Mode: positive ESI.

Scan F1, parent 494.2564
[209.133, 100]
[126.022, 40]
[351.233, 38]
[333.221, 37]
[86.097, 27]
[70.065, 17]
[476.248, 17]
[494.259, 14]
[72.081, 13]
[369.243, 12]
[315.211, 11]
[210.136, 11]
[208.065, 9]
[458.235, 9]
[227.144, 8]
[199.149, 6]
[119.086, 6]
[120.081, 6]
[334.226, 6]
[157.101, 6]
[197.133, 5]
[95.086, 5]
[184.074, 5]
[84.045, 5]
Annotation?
Tentative composition C26H40NO6S+. (p = 0.58). RT = 3.7 min.
Peak formulas, by exact mass: 70.065 = C4H8N+; 72.081 = C4H10N+; 84.045 = C4H6NO+; 86.097 = C5H12N+; 95.086 = C7H11+; 119.086 = C9H11+; 120.081 = C8H10N+; 126.022 = C2H8NO3S+; 157.101 = C12H13+; 197.133 = C15H17+; 199.149 = C15H19+; 209.133 = C16H17+; 227.144 = C16H19O+; 315.211 = C24H27+; 333.221 = C24H29O+; 351.233 = C24H31O2+; 369.243 = C24H33O3+; 458.235 = C26H36NO4S+ (2 H2O lost); 476.248 = C26H38NO5S+ (H2O lost); 494.259 = C26H40NO6S+ (precursor)

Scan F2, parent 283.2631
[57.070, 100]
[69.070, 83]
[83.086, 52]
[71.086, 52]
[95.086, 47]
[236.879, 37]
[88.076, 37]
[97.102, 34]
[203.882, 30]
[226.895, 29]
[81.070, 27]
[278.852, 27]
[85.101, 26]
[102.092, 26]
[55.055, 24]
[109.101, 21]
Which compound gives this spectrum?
Composition C18H35O2+; not identified further. (p = 1.00). RT = 8.4 min.
Candidates for C18H36O3 [M+H-H2O]+, with the chance of each: 2-Hydroxyethyl palmitate, CCCCCCCCCCCCCCCC(=O)OCCO, p=0.28; other, p=0.72
Peak formulas, by exact mass: 55.055 = C4H7+; 57.070 = C4H9+; 69.070 = C5H9+; 71.086 = C5H11+; 81.070 = C6H9+; 83.086 = C6H11+; 85.101 = C6H13+; 95.086 = C7H11+; 97.102 = C7H13+; 109.101 = C8H13+

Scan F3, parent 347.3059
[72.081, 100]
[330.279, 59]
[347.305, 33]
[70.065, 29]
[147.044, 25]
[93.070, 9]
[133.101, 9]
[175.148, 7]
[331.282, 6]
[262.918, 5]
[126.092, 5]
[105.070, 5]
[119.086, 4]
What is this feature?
Composition C22H39N2O+; not identified further. (p = 1.00). RT = 4.9 min.
Peak formulas, by exact mass: 70.065 = C4H8N+; 72.081 = C4H10N+; 93.070 = C7H9+; 105.070 = C8H9+; 119.086 = C9H11+; 126.092 = C7H12NO+; 133.101 = C10H13+; 175.148 = C13H19+; 330.279 = C22H36NO+ (NH3 lost); 347.305 = C22H39N2O+ (precursor)

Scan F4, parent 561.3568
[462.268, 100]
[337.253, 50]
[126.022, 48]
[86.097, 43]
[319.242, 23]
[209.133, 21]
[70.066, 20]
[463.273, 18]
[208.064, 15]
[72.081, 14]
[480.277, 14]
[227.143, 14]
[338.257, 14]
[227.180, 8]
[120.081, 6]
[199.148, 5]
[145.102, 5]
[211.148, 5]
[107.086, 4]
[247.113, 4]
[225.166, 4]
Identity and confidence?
Ion C28H53N2O7S+, likely [M+NH4]+ of C28H49NO7S; structure open. (p = 0.98). RT = 4.2 min.
Peak formulas, by exact mass: 70.066 = C4H8N+; 72.081 = C4H10N+; 86.097 = C5H12N+; 107.086 = C8H11+; 120.081 = C8H10N+; 126.022 = C2H8NO3S+; 145.102 = C11H13+; 199.148 = C15H19+; 208.064 = C7H14NO4S+; 211.148 = C16H19+; 227.143 = C16H19O+; 227.180 = C17H23+; 247.113 = C18H15O+; 319.242 = C16H35N2O2S+; 337.253 = C16H37N2O3S+; 462.268 = C26H40NO4S+ (C2H13NO3 lost); 480.277 = C26H42NO5S+ (C2H11NO2 lost)

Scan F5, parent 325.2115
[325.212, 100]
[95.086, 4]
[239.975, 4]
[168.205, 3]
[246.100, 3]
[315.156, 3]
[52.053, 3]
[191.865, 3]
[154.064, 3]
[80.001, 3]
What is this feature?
No confident match or formula. RT = 7.9 min

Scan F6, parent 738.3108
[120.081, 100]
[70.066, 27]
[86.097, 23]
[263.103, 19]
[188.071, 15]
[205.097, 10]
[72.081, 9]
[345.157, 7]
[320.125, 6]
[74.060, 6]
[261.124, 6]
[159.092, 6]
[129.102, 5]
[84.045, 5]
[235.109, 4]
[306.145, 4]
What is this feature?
Ion C35H44N7O11+, likely [M+H]+ of C35H43N7O11; structure open. Likely class: Polypeptides. (p = 0.92). RT = 3.7 min.
Peak formulas, by exact mass: 70.066 = C4H8N+; 72.081 = C4H10N+; 74.060 = C3H8NO+; 84.045 = C4H6NO+; 86.097 = C5H12N+; 120.081 = C8H10N+; 159.092 = C10H11N2+; 188.071 = C11H10NO2+; 205.097 = C11H13N2O2+; 235.109 = C12H15N2O3+; 261.124 = C14H17N2O3+; 263.103 = C13H15N2O4+; 345.157 = C17H21N4O4+

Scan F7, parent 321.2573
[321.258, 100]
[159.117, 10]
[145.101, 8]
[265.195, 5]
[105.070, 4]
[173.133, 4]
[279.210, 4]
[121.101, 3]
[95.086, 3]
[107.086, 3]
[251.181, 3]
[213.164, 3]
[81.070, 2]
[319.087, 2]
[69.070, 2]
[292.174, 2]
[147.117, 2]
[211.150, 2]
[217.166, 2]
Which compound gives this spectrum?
Composition C24H33+; not identified further. (p = 0.99). RT = 5.7 min.
Candidates for C24H36O2 [M+H-2H2O]+, with the chance of each: CC12CCC(O)CC1=CC(O)C1C2CCC2(C)C(C3=CCCC3)CCC12, p=0.30; CC#CC(C)(O)C1CCC2C3CC=C4CC(O)CCC4(C)C3CCC21C, p=0.09; C=CCC1(O)CC2C3CC=C4CC(O)CCC4(C)C3CCC2(C)C1=CC, p=0.03; other, p=0.58
Peak formulas, by exact mass: 69.070 = C5H9+; 81.070 = C6H9+; 95.086 = C7H11+; 105.070 = C8H9+; 107.086 = C8H11+; 121.101 = C9H13+; 145.101 = C11H13+; 147.117 = C11H15+; 159.117 = C12H15+; 173.133 = C13H17+; 213.164 = C16H21+; 265.195 = C20H25+ (C4H8 lost); 279.210 = C21H27+ (C3H6 lost); 321.258 = C24H33+ (precursor)

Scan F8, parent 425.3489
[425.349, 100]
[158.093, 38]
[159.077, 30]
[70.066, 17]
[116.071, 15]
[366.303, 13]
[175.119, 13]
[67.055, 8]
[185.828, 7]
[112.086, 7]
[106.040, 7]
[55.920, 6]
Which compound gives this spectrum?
Ion C23H45N4O3+, likely [M+H]+ of C23H44N4O3; structure open. (p = 0.92). RT = 5.9 min.
Peak formulas, by exact mass: 67.055 = C5H7+; 70.066 = C4H8N+; 106.040 = C5H4N3+; 112.086 = C5H10N3+; 116.071 = C5H10NO2+; 158.093 = C6H12N3O2+; 159.077 = C6H11N2O3+; 175.119 = C6H15N4O2+; 425.349 = C23H45N4O3+ (precursor)

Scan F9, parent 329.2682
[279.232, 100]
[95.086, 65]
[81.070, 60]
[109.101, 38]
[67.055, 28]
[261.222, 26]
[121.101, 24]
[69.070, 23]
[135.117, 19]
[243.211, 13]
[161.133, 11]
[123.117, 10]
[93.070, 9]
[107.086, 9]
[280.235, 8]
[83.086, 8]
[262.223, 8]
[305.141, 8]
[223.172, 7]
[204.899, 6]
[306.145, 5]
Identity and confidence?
Composition C19H37O4+; not identified further. (p = 1.00). RT = 5.0 min.
Peak formulas, by exact mass: 67.055 = C5H7+; 69.070 = C5H9+; 81.070 = C6H9+; 83.086 = C6H11+; 93.070 = C7H9+; 95.086 = C7H11+; 107.086 = C8H11+; 109.101 = C8H13+; 121.101 = C9H13+; 123.117 = C9H15+; 135.117 = C10H15+; 161.133 = C12H17+; 243.211 = C18H27+ (CH10O4 lost); 261.222 = C18H29O+ (CH8O3 lost); 279.232 = C18H31O2+ (CH6O2 lost)

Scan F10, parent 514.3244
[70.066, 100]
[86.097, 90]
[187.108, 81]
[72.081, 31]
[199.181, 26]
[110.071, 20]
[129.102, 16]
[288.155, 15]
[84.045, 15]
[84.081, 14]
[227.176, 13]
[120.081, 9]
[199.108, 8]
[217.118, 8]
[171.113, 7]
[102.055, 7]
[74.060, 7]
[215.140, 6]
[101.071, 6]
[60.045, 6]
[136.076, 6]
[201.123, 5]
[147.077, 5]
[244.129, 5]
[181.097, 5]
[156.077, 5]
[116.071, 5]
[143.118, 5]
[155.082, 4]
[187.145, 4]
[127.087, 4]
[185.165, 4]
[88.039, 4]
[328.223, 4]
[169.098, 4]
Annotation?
Ion C24H44N5O7+, likely [M+H]+ of C24H43N5O7; structure open. Likely class: Polypeptides. (p = 0.99). RT = 2.5 min.
Peak formulas, by exact mass: 60.045 = C2H6NO+; 70.066 = C4H8N+; 72.081 = C4H10N+; 74.060 = C3H8NO+; 84.045 = C4H6NO+; 84.081 = C5H10N+; 86.097 = C5H12N+; 88.039 = C3H6NO2+; 101.071 = C4H9N2O+; 102.055 = C4H8NO2+; 110.071 = C5H8N3+; 116.071 = C5H10NO2+; 120.081 = C8H10N+; 127.087 = C6H11N2O+; 136.076 = C8H10NO+; 143.118 = C7H15N2O+; 147.077 = C5H11N2O3+; 155.082 = C7H11N2O2+; 156.077 = C6H10N3O2+; 169.098 = C8H13N2O2+; 171.113 = C8H15N2O2+; 181.097 = C9H13N2O2+; 185.165 = C10H21N2O+; 187.108 = C8H15N2O3+; 187.145 = C9H19N2O2+; 199.108 = C9H15N2O3+; 199.181 = C11H23N2O+; 201.123 = C9H17N2O3+; 215.140 = C10H19N2O3+; 217.118 = C9H17N2O4+; 227.176 = C12H23N2O2+; 244.129 = C10H18N3O4+; 288.155 = C12H22N3O5+; 328.223 = C16H30N3O4+

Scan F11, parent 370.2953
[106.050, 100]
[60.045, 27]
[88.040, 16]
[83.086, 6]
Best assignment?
Composition C21H40NO4+; not identified further. Likely class: Carboxylic acids and derivatives. (p = 1.00). RT = 7.1 min.
Peak formulas, by exact mass: 60.045 = C2H6NO+; 83.086 = C6H11+; 88.040 = C3H6NO2+; 106.050 = C3H8NO3+

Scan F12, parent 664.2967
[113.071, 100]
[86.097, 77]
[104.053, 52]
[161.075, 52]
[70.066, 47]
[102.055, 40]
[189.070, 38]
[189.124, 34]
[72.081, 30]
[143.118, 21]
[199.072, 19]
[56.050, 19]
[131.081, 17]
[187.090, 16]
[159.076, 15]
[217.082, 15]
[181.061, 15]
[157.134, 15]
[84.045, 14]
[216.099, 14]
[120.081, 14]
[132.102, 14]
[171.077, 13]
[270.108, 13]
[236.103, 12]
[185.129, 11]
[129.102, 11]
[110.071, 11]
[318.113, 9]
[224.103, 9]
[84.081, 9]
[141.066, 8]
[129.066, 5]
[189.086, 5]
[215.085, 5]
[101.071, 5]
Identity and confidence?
Ion C26H46N7O11S+, likely [M+H]+ of C26H45N7O11S; structure open. (p = 0.90). RT = 2.5 min.
Peak formulas, by exact mass: 56.050 = C3H6N+; 70.066 = C4H8N+; 72.081 = C4H10N+; 84.045 = C4H6NO+; 84.081 = C5H10N+; 86.097 = C5H12N+; 101.071 = C4H9N2O+; 102.055 = C4H8NO2+; 104.053 = C4H10NS+; 110.071 = C5H8N3+; 113.071 = C5H9N2O+; 120.081 = C8H10N+; 129.066 = C5H9N2O2+; 131.081 = C5H11N2O2+; 132.102 = C6H14NO2+; 141.066 = C6H9N2O2+; 143.118 = C7H15N2O+; 157.134 = C8H17N2O+; 159.076 = C6H11N2O3+; 161.075 = C6H13N2OS+; 171.077 = C7H11N2O3+; 181.061 = C8H9N2O3+; 185.129 = C9H17N2O2+; 187.090 = C8H15N2OS+; 189.124 = C8H17N2O3+; 199.072 = C8H11N2O4+; 217.082 = C8H13N2O5+; 224.103 = C10H14N3O3+; 236.103 = C11H14N3O3+; 270.108 = C11H16N3O5+

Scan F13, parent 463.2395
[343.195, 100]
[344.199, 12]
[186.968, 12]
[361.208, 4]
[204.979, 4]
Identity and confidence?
Unknown. RT = 7.3 min

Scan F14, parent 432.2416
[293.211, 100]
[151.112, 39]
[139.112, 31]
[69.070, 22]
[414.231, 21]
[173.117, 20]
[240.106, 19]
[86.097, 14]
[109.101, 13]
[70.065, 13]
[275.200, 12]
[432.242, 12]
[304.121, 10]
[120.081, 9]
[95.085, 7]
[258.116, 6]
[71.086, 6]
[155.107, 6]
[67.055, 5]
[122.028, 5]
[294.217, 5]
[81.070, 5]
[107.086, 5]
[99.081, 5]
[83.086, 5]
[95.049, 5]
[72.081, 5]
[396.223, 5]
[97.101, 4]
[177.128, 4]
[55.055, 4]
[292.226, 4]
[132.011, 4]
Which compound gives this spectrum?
Tentative composition C21H38NO6S+. This ion alone may not settle the call. (p = 0.80). RT = 3.8 min.
Peak formulas, by exact mass: 55.055 = C4H7+; 67.055 = C5H7+; 69.070 = C5H9+; 70.065 = C4H8N+; 71.086 = C5H11+; 72.081 = C4H10N+; 81.070 = C6H9+; 83.086 = C6H11+; 86.097 = C5H12N+; 95.049 = C6H7O+; 95.085 = C7H11+; 97.101 = C7H13+; 99.081 = C6H11O+; 107.086 = C8H11+; 109.101 = C8H13+; 120.081 = C8H10N+; 122.028 = C3H8NO2S+; 132.011 = C4H6NO2S+; 139.112 = C9H15O+; 151.112 = C10H15O+; 155.107 = C9H15O2+; 173.117 = C9H17O3+; 177.128 = C12H17O+; 240.106 = C12H18NO2S+; 258.116 = C12H20NO3S+; 275.200 = C18H27O2+; 292.226 = C18H30NO2+; 293.211 = C18H29O3+; 304.121 = C13H22NO5S+; 414.231 = C21H36NO5S+ (H2O lost); 432.242 = C21H38NO6S+ (precursor)

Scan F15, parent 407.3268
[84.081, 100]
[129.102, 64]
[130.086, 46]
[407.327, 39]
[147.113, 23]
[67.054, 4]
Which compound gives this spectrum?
Ion C24H43N2O3+, likely [M+H]+ of C24H42N2O3; structure open. (p = 0.99). RT = 5.4 min.
Peak formulas, by exact mass: 67.054 = C5H7+; 84.081 = C5H10N+; 130.086 = C6H12NO2+; 147.113 = C6H15N2O2+; 407.327 = C24H43N2O3+ (precursor)

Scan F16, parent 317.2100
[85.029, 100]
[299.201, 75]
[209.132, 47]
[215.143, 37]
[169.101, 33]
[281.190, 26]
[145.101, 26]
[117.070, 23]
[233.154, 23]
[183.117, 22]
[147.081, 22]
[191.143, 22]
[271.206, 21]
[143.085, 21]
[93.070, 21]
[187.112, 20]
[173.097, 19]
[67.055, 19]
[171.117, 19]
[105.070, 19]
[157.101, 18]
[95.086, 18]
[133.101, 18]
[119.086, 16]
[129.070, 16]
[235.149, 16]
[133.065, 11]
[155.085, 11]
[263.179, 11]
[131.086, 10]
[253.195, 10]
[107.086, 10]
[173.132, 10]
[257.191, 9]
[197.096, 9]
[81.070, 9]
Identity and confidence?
Not annotated. RT = 4.6 min

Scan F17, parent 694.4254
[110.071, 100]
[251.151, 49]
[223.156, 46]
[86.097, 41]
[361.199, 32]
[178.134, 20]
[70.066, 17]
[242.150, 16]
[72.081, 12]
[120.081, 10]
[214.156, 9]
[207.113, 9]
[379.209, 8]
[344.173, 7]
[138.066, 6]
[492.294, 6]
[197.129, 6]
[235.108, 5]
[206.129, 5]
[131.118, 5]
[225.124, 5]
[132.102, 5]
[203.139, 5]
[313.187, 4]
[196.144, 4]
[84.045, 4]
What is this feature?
Ion C32H56N9O8+, likely [M+H]+ of C32H55N9O8; structure open. (p = 0.91). RT = 3.1 min.
Peak formulas, by exact mass: 70.066 = C4H8N+; 72.081 = C4H10N+; 84.045 = C4H6NO+; 86.097 = C5H12N+; 110.071 = C5H8N3+; 120.081 = C8H10N+; 131.118 = C6H15N2O+; 132.102 = C6H14NO2+; 138.066 = C6H8N3O+; 178.134 = C10H16N3+; 196.144 = C10H18N3O+; 197.129 = C10H17N2O2+; 203.139 = C9H19N2O3+; 206.129 = C11H16N3O+; 207.113 = C11H15N2O2+; 214.156 = C10H20N3O2+; 223.156 = C11H19N4O+; 225.124 = C11H17N2O3+; 235.108 = C12H15N2O3+; 242.150 = C11H20N3O3+; 251.151 = C12H19N4O2+; 361.199 = C17H25N6O3+; 492.294 = C23H38N7O5+

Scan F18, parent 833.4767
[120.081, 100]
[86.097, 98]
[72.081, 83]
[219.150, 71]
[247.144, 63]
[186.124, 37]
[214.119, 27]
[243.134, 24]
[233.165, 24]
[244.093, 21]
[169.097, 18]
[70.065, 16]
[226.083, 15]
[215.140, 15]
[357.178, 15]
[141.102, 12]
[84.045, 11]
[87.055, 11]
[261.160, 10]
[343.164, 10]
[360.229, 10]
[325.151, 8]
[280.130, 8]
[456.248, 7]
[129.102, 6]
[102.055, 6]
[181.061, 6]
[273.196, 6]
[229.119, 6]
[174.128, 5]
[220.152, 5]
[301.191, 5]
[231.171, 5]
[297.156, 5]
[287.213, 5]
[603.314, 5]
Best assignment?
Ion C40H65N8O11+, likely [M+H]+ of C40H64N8O11; structure open. (p = 0.90). RT = 3.7 min.
Peak formulas, by exact mass: 70.065 = C4H8N+; 72.081 = C4H10N+; 84.045 = C4H6NO+; 86.097 = C5H12N+; 87.055 = C3H7N2O+; 102.055 = C4H8NO2+; 120.081 = C8H10N+; 141.102 = C7H13N2O+; 169.097 = C8H13N2O2+; 174.128 = C12H16N+; 181.061 = C8H9N2O3+; 186.124 = C8H16N3O2+; 214.119 = C9H16N3O3+; 215.140 = C10H19N2O3+; 219.150 = C13H19N2O+; 226.083 = C9H12N3O4+; 229.119 = C10H17N2O4+; 231.171 = C11H23N2O3+; 233.165 = C14H21N2O+; 243.134 = C11H19N2O4+; 244.093 = C9H14N3O5+; 247.144 = C14H19N2O2+; 261.160 = C15H21N2O2+; 273.196 = C17H25N2O+; 287.213 = C18H27N2O+; 297.156 = C13H21N4O4+; 301.191 = C18H25N2O2+; 343.164 = C15H19N8O2+; 360.229 = C20H30N3O3+; 603.314 = C29H43N6O8+

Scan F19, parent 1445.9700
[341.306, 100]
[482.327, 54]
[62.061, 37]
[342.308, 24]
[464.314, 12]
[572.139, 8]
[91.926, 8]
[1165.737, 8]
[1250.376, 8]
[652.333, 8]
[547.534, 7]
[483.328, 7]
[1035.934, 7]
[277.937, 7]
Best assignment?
No annotation. RT = 6.8 min

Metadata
Organism: Mus musculus
Mass spectrometer: Q Exactive
Method: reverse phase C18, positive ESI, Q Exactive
Extract: methanol-water (1:1)
Material: jejunum
Project: ABX 3D Mouse Plates 1-16
